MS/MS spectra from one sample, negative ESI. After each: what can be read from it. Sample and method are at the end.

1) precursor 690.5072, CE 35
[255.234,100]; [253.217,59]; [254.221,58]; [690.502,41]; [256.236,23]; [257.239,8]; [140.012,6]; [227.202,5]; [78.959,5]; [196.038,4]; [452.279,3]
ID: [M-H]- of PE 16:0_16:0, C37H74NO8P (rule-based lipid annotation). RT = 677 s.
Assigned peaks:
78.959: O3P-
140.012: C2H7NO4P-
227.202: C14H27O2-
253.217: C16H29O2-
690.502: C37H73NO8P- (precursor)

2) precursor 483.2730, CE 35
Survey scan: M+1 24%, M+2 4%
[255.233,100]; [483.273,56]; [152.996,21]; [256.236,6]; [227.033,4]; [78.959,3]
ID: [M-H]- of LPG 16:0, C22H45O9P (rule-based lipid annotation). RT = 682 s.
Assigned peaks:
152.996: C3H6O5P-
255.233: C16H31O2-
483.273: C22H44O9P- (precursor)

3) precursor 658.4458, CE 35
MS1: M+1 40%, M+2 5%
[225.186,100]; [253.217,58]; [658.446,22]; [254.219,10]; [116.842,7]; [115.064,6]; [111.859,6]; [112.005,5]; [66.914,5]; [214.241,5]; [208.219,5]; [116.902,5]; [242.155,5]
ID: C35H65NO8P-; most likely C35H66NO8P as [M-H]-. No structure assigned. Class: Glycerophospholipids. Estimated probability 0.96. RT = 682 s.
Assigned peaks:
112.005: C4H2NO3-
225.186: C14H25O2-
242.155: C16H20NO-
253.217: C16H29O2-
658.446: C35H65NO8P- (precursor)

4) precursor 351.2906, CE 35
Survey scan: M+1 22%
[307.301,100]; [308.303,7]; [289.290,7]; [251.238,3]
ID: The ion is C22H39O3-. Estimated probability 0.98. RT = 688 s.
Assigned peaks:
289.290: C21H37- (loss of CH2O3)
307.301: C21H39O- (loss of CO2)

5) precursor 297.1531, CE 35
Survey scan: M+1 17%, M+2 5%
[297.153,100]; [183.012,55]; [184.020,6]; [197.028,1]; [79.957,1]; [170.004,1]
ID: The ion is C16H25O3S-. May be an in-source fragment. Estimated probability 1.00. RT = 698 s.
Assigned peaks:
183.012: C8H7O3S-
184.020: C8H8O3S-•
297.153: C16H25O3S- (precursor)

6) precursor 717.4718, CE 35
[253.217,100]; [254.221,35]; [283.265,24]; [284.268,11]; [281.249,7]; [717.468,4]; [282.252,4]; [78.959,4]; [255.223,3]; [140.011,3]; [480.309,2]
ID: The ion is C38H70O10P-. Class: Glycerophospholipids. Estimated probability 1.00. RT = 710 s.
Assigned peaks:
253.217: C16H29O2-
281.249: C18H33O2-
283.265: C18H35O2-
717.468: C38H70O10P- (precursor)

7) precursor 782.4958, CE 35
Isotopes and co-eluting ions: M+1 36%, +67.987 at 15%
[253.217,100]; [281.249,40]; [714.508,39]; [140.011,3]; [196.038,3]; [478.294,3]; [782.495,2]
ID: Lipid PE 34:2 (C39H74NO8P, [M-H+HCOONa]-); chains and positions are not fixed. Another ion of the same compound would help confirm this. Estimated probability 0.91. RT = 712 s.
Assigned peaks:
253.217: C16H29O2-
281.249: C18H33O2-
714.508: C39H73NO8P- (loss of CHNaO2)
782.495: C40H74NNaO10P- (precursor)

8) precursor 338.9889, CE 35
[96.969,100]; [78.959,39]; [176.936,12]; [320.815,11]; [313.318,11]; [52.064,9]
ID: C6H13O12P2-; most likely C6H14O12P2 as [M-H]-. No structure assigned. Class: Organooxygen compounds. Estimated probability 0.96. RT = 803 s.
Assigned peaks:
78.959: O3P-
96.969: H2O4P-
Chance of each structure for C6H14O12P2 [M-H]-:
0.30 Fosfructose, O=P(O)(O)OCC1OC(O)(COP(=O)(O)O)C(O)C1O
0.14 1,6-di-O-phosphono-fructose, O=C(COP(=O)(O)O)C(O)C(O)C(O)COP(=O)(O)O
0.13 Fructose 2,6-bisphosphate, O=P(O)(O)OCC1OC(CO)(OP(=O)(O)O)C(O)C1O
0.43 none of these

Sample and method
Organism or sample type: Vibrio cholerae
Acquired on: Thermo Fusion Orbitrap
Run details: material: bacterial cells; method: rp neg; strain: N16961 background
Data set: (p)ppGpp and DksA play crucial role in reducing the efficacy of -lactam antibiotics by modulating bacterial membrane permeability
